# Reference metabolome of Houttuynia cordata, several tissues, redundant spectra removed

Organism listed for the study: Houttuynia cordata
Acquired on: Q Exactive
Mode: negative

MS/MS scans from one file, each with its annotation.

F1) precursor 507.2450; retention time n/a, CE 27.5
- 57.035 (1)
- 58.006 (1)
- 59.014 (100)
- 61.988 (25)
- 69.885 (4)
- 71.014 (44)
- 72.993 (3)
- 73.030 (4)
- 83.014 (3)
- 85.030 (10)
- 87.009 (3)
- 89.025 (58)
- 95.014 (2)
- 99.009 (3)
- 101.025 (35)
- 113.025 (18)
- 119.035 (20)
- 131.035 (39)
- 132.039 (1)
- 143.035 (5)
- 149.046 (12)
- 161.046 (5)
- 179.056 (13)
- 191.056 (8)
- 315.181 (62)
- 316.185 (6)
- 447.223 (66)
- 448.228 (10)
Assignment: Composition C23H39O12-; not identified further. Class: Prenol lipids. Confidence 1.00.
Peaks:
447.223 C21H35O10- (loss of C2H4O2)
315.181 C16H27O6-
191.056 C7H11O6-
179.056 C6H11O6-
161.046 C6H9O5-
149.046 C5H9O5-
143.035 C6H7O4-
131.035 C5H7O4-
119.035 C4H7O4-
113.025 C5H5O3-
101.025 C4H5O3-
89.025 C3H5O3-
85.030 C4H5O2-
71.014 C3H3O2-
59.014 C2H3O2-

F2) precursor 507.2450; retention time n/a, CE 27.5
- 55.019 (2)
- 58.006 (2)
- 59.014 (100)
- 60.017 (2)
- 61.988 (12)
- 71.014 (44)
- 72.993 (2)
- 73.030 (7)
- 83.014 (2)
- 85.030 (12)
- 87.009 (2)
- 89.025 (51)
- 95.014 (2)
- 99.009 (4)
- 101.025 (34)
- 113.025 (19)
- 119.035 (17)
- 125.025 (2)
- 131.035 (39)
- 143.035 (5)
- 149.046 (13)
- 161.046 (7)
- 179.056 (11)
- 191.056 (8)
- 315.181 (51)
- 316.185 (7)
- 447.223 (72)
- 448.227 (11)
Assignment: Composition C23H39O12-; not identified further. Class: Prenol lipids. Confidence 1.00.
Peaks:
447.223 C21H35O10- (loss of C2H4O2)
315.181 C16H27O6-
191.056 C7H11O6-
179.056 C6H11O6-
161.046 C6H9O5-
149.046 C5H9O5-
143.035 C6H7O4-
131.035 C5H7O4-
119.035 C4H7O4-
113.025 C5H5O3-
101.025 C4H5O3-
89.025 C3H5O3-
85.030 C4H5O2-
73.030 C3H5O2-
71.014 C3H3O2-
59.014 C2H3O2-

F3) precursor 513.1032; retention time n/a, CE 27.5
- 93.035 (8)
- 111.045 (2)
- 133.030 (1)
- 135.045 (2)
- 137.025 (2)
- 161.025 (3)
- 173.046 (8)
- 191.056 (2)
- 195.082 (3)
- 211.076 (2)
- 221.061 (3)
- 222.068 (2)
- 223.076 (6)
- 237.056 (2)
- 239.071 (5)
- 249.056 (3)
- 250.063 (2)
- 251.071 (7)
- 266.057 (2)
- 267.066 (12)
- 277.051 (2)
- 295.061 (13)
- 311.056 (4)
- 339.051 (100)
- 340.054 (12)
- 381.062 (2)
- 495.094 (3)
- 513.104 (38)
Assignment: Likely formula C25H22O12 ([M-H]-, ion C25H21O12-). Confidence 1.00.
Peaks:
513.104 precursor
339.051 C18H11O7-
311.056 C17H11O6-
295.061 C17H11O5-
267.066 C16H11O4-
251.071 C16H11O3-
239.071 C15H11O3-
223.076 C15H11O2-
173.046 C7H9O5-
93.035 C6H5O-

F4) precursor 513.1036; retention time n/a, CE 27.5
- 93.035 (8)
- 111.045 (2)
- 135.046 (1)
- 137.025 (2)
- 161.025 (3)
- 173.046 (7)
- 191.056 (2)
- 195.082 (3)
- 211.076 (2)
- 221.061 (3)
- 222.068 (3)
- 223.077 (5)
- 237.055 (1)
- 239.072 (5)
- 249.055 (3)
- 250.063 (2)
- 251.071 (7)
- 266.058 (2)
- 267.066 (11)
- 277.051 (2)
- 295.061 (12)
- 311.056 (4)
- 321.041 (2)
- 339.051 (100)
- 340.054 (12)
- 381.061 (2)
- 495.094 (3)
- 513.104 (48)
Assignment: Likely formula C25H22O12 ([M-H]-, ion C25H21O12-). Confidence 1.00.
Peaks:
513.104 precursor
339.051 C18H11O7-
295.061 C17H11O5-
267.066 C16H11O4-
251.071 C16H11O3-
239.072 C15H11O3-
223.077 C15H11O2-
173.046 C7H9O5-
93.035 C6H5O-

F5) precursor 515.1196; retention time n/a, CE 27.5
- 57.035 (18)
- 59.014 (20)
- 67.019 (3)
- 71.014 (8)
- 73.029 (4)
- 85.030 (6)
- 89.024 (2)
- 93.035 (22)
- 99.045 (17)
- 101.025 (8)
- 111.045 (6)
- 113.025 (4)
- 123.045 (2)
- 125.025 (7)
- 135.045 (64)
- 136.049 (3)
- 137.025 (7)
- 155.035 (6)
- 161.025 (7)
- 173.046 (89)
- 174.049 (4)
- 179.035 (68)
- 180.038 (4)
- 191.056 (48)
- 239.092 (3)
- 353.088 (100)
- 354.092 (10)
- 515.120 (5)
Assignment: Level 2: 3,4-di-O-caffeoylquinic acid | C25H24O12 | [M-H]- | O=C(C=Cc1ccc(O)c(O)c1)OC1CC(O)(C(=O)O)CC(O)C1OC(=O)C=Cc1ccc(O)c(O)c1. (Organic oxygen compounds > Organooxygen compounds).
Peaks:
515.120 precursor
353.088 C16H17O9-
191.056 C7H11O6- quinate
179.035 C9H7O4- caffeate
173.046 C7H9O5-
161.025 C9H5O3- (piece *C(=O)C=Cc1ccc(O)c(O)c1)
155.035 C7H7O4-
137.025 C7H5O3-
135.045 C8H7O2- (piece *C=Cc1ccc(O)c(O)c1)
111.045 C6H7O2-
93.035 C6H5O-
85.030 C4H5O2-
71.014 C3H3O2-
67.019 C4H3O-
59.014 C2H3O2- acetate or sugar cross-ring ion
57.035 C3H5O-

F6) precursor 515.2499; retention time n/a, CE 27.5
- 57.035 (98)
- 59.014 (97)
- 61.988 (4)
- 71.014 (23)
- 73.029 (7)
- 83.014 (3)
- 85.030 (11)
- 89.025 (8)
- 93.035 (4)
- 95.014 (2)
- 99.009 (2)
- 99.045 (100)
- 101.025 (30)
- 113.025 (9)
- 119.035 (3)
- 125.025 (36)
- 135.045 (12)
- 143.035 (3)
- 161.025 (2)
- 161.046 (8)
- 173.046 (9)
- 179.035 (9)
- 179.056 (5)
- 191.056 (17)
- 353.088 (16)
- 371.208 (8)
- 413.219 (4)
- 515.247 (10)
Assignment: Likely formula C25H40O11 ([M-H]-, ion C25H39O11-). Class: Saccharolipids. Confidence 0.98.
Peaks:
515.247 precursor
371.208 C19H31O7-
191.056 C7H11O6-
179.056 C6H11O6-
179.035 C9H7O4-
173.046 C7H9O5-
161.046 C6H9O5-
135.045 C8H7O2-
125.025 C6H5O3-
113.025 C5H5O3-
101.025 C4H5O3-
99.045 C5H7O2-
89.025 C3H5O3-
85.030 C4H5O2-
73.029 C3H5O2-
71.014 C3H3O2-
59.014 C2H3O2-
57.035 C3H5O-

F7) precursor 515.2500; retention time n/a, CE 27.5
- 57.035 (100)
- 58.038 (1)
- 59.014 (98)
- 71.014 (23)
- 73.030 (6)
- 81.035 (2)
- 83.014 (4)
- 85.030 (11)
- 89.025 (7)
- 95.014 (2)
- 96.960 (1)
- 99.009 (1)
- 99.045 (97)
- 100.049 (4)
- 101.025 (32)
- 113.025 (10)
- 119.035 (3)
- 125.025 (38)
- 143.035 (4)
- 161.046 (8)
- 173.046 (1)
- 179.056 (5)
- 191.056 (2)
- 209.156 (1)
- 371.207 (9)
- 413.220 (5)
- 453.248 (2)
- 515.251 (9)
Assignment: Likely formula C25H40O11 ([M-H]-, ion C25H39O11-). Class: Saccharolipids. Confidence 0.99.
Peaks:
515.251 precursor
413.220 C21H33O8-
371.207 C19H31O7-
179.056 C6H11O6-
161.046 C6H9O5-
143.035 C6H7O4-
125.025 C6H5O3-
113.025 C5H5O3-
101.025 C4H5O3-
99.045 C5H7O2-
89.025 C3H5O3-
85.030 C4H5O2-
73.030 C3H5O2-
71.014 C3H3O2-
59.014 C2H3O2-
57.035 C3H5O-

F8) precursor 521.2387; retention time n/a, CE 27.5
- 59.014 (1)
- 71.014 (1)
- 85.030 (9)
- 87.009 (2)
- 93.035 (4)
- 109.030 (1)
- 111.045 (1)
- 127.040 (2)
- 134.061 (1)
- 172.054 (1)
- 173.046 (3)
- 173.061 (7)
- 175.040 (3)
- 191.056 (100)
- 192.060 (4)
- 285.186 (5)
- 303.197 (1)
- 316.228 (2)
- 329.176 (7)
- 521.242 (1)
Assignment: Likely formula C27H38O10 ([M-H]-, ion C27H37O10-). Confidence 0.93.
Peaks:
521.242 precursor
329.176 C20H25O4-
285.186 C19H25O2-
191.056 C7H11O6-
173.061 C11H9O2-
85.030 C4H5O2-

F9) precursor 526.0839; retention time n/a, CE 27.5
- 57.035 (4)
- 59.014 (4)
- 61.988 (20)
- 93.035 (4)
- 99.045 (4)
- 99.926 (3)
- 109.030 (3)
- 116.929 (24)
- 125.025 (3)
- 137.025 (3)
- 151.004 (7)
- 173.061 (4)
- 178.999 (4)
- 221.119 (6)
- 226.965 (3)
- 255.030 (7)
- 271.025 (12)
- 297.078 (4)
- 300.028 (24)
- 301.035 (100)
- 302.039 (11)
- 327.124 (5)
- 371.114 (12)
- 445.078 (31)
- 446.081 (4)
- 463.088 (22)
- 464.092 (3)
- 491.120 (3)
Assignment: Unknown.

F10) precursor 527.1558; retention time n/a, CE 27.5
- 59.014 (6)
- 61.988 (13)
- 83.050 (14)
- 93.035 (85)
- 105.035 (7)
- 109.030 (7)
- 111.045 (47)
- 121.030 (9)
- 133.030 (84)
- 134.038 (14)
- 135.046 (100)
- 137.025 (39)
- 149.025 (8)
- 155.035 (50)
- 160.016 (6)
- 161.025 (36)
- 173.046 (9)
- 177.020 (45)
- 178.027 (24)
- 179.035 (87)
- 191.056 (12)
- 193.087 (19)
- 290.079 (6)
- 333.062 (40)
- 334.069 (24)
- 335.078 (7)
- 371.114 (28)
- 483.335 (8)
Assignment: Composition C27H27O11-; not identified further. Confidence 0.99.
Peaks:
371.114 C20H19O7-
335.078 C16H15O8-
334.069 C16H14O8-•
333.062 C16H13O8-
193.087 C11H13O3-
191.056 C7H11O6-
179.035 C9H7O4-
178.027 C9H6O4-•
177.020 C9H5O4-
173.046 C7H9O5-
161.025 C9H5O3-
155.035 C7H7O4-
149.025 C8H5O3-
137.025 C7H5O3-
135.046 C8H7O2-
134.038 C8H6O2-•
133.030 C8H5O2-
121.030 C7H5O2-
111.045 C6H7O2-
109.030 C6H5O2-
105.035 C7H5O-
93.035 C6H5O-
83.050 C5H7O-
59.014 C2H3O2-

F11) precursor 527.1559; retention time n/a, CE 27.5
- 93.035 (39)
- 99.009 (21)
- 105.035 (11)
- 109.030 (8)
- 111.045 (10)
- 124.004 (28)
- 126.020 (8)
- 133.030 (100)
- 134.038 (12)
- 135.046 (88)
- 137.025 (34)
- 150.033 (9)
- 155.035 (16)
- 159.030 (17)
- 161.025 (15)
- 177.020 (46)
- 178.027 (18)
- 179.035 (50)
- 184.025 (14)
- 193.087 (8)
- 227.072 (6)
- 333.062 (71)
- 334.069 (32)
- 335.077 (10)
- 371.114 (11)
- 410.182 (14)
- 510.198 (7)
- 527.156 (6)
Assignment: Likely formula C27H28O11 ([M-H]-, ion C27H27O11-). Confidence 0.97.
Peaks:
527.156 precursor
371.114 C20H19O7-
335.077 C16H15O8-
334.069 C16H14O8-•
333.062 C16H13O8-
227.072 C14H11O3-
193.087 C11H13O3-
179.035 C9H7O4-
178.027 C9H6O4-•
177.020 C9H5O4-
161.025 C9H5O3-
159.030 C6H7O5-
155.035 C7H7O4-
137.025 C7H5O3-
135.046 C8H7O2-
134.038 C8H6O2-•
133.030 C8H5O2-
111.045 C6H7O2-
109.030 C6H5O2-
105.035 C7H5O-
99.009 C4H3O3-
93.035 C6H5O-

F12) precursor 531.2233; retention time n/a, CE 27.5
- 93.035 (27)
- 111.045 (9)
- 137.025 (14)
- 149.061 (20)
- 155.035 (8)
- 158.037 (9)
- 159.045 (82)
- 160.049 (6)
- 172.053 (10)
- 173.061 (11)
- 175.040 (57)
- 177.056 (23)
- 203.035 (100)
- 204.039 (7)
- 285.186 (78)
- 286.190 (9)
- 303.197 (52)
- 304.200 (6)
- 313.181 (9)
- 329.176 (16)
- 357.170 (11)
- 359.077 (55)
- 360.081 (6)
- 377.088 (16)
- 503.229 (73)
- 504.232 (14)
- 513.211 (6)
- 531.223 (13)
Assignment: Composition C28H35O10-; not identified further. Confidence 0.99.
Peaks:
531.223 precursor
503.229 C27H35O9- (loss of CO)
377.088 C18H17O9-
359.077 C18H15O8-
357.170 C21H25O5-
329.176 C20H25O4-
313.181 C20H25O3-
303.197 C19H27O3-
285.186 C19H25O2-
203.035 C11H7O4-
177.056 C10H9O3-
175.040 C10H7O3-
173.061 C11H9O2-
172.053 C11H8O2-•
159.045 C10H7O2-
155.035 C7H7O4-
149.061 C9H9O2-
137.025 C7H5O3-
111.045 C6H7O2-
93.035 C6H5O-

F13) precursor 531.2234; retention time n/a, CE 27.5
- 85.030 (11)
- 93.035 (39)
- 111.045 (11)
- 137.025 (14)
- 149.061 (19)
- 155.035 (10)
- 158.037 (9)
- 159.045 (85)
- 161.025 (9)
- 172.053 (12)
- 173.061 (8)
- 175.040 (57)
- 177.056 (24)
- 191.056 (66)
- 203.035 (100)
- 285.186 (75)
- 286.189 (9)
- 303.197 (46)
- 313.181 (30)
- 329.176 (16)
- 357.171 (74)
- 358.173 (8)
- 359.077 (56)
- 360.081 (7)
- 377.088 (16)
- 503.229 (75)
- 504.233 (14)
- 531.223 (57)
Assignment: Composition C28H35O10-; not identified further. Confidence 0.99.
Peaks:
531.223 precursor
503.229 C27H35O9- (loss of CO)
377.088 C18H17O9-
359.077 C18H15O8-
357.171 C21H25O5-
329.176 C20H25O4-
313.181 C20H25O3-
303.197 C19H27O3-
285.186 C19H25O2-
203.035 C11H7O4-
191.056 C7H11O6-
177.056 C10H9O3-
175.040 C10H7O3-
173.061 C11H9O2-
172.053 C11H8O2-•
161.025 C9H5O3-
159.045 C10H7O2-
155.035 C7H7O4-
149.061 C9H9O2-
137.025 C7H5O3-
111.045 C6H7O2-
93.035 C6H5O-
85.030 C4H5O2-

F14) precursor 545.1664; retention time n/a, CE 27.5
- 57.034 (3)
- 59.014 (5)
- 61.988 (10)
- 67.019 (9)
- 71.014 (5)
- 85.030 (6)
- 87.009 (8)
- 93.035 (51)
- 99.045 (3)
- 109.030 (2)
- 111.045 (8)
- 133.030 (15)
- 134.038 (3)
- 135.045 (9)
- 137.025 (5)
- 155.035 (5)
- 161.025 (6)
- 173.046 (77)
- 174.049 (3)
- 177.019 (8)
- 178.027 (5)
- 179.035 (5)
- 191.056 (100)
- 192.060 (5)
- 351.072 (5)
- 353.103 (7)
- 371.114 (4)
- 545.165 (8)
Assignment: Likely formula C27H30O12 ([M-H]-, ion C27H29O12-). Class: Organooxygen compounds. Confidence 0.99.
Peaks:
545.165 precursor
353.103 C20H17O6-
351.072 C16H15O9-
191.056 C7H11O6-
179.035 C9H7O4-
177.019 C9H5O4-
173.046 C7H9O5-
161.025 C9H5O3-
155.035 C7H7O4-
137.025 C7H5O3-
135.045 C8H7O2-
133.030 C8H5O2-
111.045 C6H7O2-
93.035 C6H5O-
87.009 C3H3O3-
85.030 C4H5O2-
71.014 C3H3O2-
67.019 C4H3O-
59.014 C2H3O2-
Structure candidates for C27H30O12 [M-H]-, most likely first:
COc1cc(C2Oc3c(OC)cc(C=CC(=O)OC4CC(O)(C(=O)O)CC(O)C4O)cc3C2CO)ccc1O: 0.24
not listed: 0.76

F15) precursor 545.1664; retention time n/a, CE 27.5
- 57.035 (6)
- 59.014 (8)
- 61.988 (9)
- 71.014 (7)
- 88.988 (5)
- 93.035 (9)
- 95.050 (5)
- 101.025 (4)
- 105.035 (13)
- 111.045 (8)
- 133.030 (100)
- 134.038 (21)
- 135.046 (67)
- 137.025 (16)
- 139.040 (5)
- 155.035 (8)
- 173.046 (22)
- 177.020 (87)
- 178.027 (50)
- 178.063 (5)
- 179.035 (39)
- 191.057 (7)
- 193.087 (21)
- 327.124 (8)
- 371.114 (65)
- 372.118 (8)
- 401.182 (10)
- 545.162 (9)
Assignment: Likely formula C27H30O12 ([M-H]-, ion C27H29O12-). Confidence 0.99.
Peaks:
545.162 precursor
371.114 C20H19O7-
327.124 C19H19O5-
193.087 C11H13O3-
191.057 C7H11O6-
179.035 C9H7O4-
178.027 C9H6O4-•
177.020 C9H5O4-
173.046 C7H9O5-
155.035 C7H7O4-
139.040 C7H7O3-
137.025 C7H5O3-
135.046 C8H7O2-
134.038 C8H6O2-•
133.030 C8H5O2-
111.045 C6H7O2-
105.035 C7H5O-
101.025 C4H5O3-
95.050 C6H7O-
93.035 C6H5O-
88.988 C2HO4-
71.014 C3H3O2-
59.014 C2H3O2-
57.035 C3H5O-

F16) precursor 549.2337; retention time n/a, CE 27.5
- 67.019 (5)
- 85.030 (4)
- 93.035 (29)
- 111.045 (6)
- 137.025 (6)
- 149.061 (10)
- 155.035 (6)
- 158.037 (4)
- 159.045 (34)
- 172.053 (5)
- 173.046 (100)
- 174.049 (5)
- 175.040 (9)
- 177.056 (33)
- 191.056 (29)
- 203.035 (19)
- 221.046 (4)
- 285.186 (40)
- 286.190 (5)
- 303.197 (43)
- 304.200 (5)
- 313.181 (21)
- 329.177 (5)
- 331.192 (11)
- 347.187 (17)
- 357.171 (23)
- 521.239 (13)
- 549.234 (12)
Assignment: Likely formula C28H38O11 ([M-H]-, ion C28H37O11-). Confidence 0.98.
Peaks:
549.234 precursor
521.239 C27H37O10- (loss of CO)
357.171 C21H25O5-
347.187 C20H27O5-
331.192 C20H27O4-
329.177 C20H25O4-
313.181 C20H25O3-
303.197 C19H27O3-
285.186 C19H25O2-
203.035 C11H7O4-
191.056 C7H11O6-
177.056 C10H9O3-
175.040 C10H7O3-
173.046 C7H9O5-
159.045 C10H7O2-
155.035 C7H7O4-
149.061 C9H9O2-
137.025 C7H5O3-
111.045 C6H7O2-
93.035 C6H5O-
85.030 C4H5O2-
67.019 C4H3O-

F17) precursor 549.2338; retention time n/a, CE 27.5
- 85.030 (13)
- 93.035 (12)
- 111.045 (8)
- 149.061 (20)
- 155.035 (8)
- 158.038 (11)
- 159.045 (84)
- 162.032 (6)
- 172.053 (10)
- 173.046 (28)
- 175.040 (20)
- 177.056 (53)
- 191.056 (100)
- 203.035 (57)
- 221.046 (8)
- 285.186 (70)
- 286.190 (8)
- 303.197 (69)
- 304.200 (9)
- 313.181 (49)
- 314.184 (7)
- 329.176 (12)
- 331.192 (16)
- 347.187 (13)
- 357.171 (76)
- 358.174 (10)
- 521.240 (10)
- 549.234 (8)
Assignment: Likely formula C28H38O11 ([M-H]-, ion C28H37O11-). Confidence 0.99.
Peaks:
549.234 precursor
521.240 C27H37O10- (loss of CO)
357.171 C21H25O5-
347.187 C20H27O5-
331.192 C20H27O4-
329.176 C20H25O4-
313.181 C20H25O3-
303.197 C19H27O3-
285.186 C19H25O2-
221.046 C11H9O5-
203.035 C11H7O4-
191.056 C7H11O6-
177.056 C10H9O3-
175.040 C10H7O3-
173.046 C7H9O5-
172.053 C11H8O2-•
159.045 C10H7O2-
158.038 C10H6O2-•
155.035 C7H7O4-
149.061 C9H9O2-
111.045 C6H7O2-
93.035 C6H5O-
85.030 C4H5O2-

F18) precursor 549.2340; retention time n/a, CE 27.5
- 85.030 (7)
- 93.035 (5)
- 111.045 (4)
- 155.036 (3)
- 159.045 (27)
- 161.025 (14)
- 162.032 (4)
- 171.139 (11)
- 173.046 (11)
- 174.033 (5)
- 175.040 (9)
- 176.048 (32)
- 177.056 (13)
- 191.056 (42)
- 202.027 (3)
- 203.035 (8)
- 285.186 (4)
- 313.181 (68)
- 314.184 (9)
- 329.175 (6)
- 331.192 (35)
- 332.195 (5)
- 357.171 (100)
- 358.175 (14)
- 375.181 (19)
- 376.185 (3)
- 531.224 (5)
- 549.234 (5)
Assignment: Composition C28H37O11-; not identified further. Confidence 1.00.
Peaks:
549.234 precursor
531.224 C28H35O10- (loss of H2O)
375.181 C21H27O6-
357.171 C21H25O5-
331.192 C20H27O4-
329.175 C20H25O4-
313.181 C20H25O3-
285.186 C19H25O2-
203.035 C11H7O4-
191.056 C7H11O6-
177.056 C10H9O3-
176.048 C10H8O3-•
175.040 C10H7O3-
173.046 C7H9O5-
171.139 C10H19O2-
161.025 C9H5O3-
159.045 C10H7O2-
93.035 C6H5O-
85.030 C4H5O2-

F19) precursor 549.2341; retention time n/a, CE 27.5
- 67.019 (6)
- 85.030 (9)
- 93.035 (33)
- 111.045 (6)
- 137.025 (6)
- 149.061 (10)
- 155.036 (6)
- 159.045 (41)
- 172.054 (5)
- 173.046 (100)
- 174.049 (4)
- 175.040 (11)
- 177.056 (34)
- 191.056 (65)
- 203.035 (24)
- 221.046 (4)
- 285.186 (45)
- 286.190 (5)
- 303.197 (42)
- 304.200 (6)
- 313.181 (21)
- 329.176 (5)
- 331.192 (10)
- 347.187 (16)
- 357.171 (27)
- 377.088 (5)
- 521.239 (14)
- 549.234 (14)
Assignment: Likely formula C28H38O11 ([M-H]-, ion C28H37O11-). Confidence 0.99.
Peaks:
549.234 precursor
521.239 C27H37O10- (loss of CO)
377.088 C18H17O9-
357.171 C21H25O5-
347.187 C20H27O5-
331.192 C20H27O4-
329.176 C20H25O4-
313.181 C20H25O3-
303.197 C19H27O3-
285.186 C19H25O2-
203.035 C11H7O4-
191.056 C7H11O6-
177.056 C10H9O3-
175.040 C10H7O3-
173.046 C7H9O5-
159.045 C10H7O2-
155.036 C7H7O4-
149.061 C9H9O2-
137.025 C7H5O3-
111.045 C6H7O2-
93.035 C6H5O-
85.030 C4H5O2-
67.019 C4H3O-

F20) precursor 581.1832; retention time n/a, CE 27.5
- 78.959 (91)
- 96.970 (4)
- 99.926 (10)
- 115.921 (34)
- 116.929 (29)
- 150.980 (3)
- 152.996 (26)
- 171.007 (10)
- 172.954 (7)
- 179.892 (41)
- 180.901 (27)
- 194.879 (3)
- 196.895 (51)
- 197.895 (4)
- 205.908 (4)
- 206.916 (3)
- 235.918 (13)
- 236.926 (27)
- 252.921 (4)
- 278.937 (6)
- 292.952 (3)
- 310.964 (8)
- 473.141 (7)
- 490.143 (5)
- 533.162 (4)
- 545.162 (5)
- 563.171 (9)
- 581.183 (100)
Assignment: No annotation.

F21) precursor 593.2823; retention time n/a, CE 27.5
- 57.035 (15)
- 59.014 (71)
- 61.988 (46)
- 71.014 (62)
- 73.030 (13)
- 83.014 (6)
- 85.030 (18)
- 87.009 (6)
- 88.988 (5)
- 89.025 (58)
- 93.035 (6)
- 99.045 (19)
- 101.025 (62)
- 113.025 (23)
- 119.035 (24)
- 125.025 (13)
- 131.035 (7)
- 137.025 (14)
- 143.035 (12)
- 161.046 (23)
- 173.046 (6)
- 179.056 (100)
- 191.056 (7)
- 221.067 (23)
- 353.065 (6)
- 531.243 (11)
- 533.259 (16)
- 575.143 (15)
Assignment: Composition C27H45O14-; not identified further. Confidence 0.95.
Peaks:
531.243 C25H39O12- (loss of C2H6O2)
221.067 C8H13O7-
191.056 C7H11O6-
179.056 C6H11O6-
173.046 C7H9O5-
161.046 C6H9O5-
143.035 C6H7O4-
137.025 C7H5O3-
131.035 C5H7O4-
125.025 C6H5O3-
119.035 C4H7O4-
113.025 C5H5O3-
101.025 C4H5O3-
99.045 C5H7O2-
93.035 C6H5O-
89.025 C3H5O3-
88.988 C2HO4-
87.009 C3H3O3-
85.030 C4H5O2-
83.014 C4H3O2-
73.030 C3H5O2-
71.014 C3H3O2-
59.014 C2H3O2-
57.035 C3H5O-

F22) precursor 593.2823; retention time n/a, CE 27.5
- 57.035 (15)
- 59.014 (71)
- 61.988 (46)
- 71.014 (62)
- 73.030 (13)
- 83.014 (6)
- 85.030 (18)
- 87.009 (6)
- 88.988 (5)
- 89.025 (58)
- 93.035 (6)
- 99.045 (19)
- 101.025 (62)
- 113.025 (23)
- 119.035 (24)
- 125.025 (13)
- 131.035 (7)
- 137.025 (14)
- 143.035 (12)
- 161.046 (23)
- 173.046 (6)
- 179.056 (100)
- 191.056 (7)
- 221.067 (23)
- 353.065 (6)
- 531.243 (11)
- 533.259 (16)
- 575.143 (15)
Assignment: Composition C27H45O14-; not identified further. Confidence 0.95.
Peaks:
531.243 C25H39O12- (loss of C2H6O2)
221.067 C8H13O7-
191.056 C7H11O6-
179.056 C6H11O6-
173.046 C7H9O5-
161.046 C6H9O5-
143.035 C6H7O4-
137.025 C7H5O3-
131.035 C5H7O4-
125.025 C6H5O3-
119.035 C4H7O4-
113.025 C5H5O3-
101.025 C4H5O3-
99.045 C5H7O2-
93.035 C6H5O-
89.025 C3H5O3-
88.988 C2HO4-
87.009 C3H3O3-
85.030 C4H5O2-
83.014 C4H3O2-
73.030 C3H5O2-
71.014 C3H3O2-
59.014 C2H3O2-
57.035 C3H5O-

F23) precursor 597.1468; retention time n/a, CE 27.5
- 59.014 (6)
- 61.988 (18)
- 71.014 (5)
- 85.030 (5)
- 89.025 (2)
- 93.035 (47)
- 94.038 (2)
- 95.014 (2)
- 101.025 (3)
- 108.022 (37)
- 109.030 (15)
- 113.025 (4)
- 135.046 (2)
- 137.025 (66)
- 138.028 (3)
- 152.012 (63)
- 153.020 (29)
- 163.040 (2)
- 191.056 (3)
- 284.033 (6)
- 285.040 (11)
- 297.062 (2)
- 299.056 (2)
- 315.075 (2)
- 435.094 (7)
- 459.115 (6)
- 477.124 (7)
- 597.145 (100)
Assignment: Composition C26H29O16-; not identified further. Confidence 0.99.
Peaks:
597.145 precursor
477.124 C19H25O14-
459.115 C19H23O13-
435.094 C20H19O11-
285.040 C15H9O6-
153.020 C7H5O4-
152.012 C7H4O4-•
137.025 C7H5O3-
113.025 C5H5O3-
109.030 C6H5O2-
108.022 C6H4O2-•
101.025 C4H5O3-
93.035 C6H5O-
85.030 C4H5O2-
71.014 C3H3O2-
59.014 C2H3O2-

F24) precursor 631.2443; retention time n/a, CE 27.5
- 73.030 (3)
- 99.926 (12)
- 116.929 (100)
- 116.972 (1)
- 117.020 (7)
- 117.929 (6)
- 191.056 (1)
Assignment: Unknown.

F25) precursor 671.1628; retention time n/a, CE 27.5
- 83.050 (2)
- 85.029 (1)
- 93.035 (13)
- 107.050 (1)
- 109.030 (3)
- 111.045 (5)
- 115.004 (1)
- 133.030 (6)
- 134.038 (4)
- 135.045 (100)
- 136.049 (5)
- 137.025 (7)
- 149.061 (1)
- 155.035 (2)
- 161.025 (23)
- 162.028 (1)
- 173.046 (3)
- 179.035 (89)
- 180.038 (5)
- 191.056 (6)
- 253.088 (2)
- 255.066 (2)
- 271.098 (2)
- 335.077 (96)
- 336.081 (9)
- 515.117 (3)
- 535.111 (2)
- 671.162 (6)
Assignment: Composition C32H31O16-; not identified further. Class: Cinnamic acids and derivatives. Confidence 0.99.
Peaks:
671.162 precursor
335.077 C16H15O8-
191.056 C7H11O6-
179.035 C9H7O4-
161.025 C9H5O3-
137.025 C7H5O3-
135.045 C8H7O2-
133.030 C8H5O2-
111.045 C6H7O2-
93.035 C6H5O-
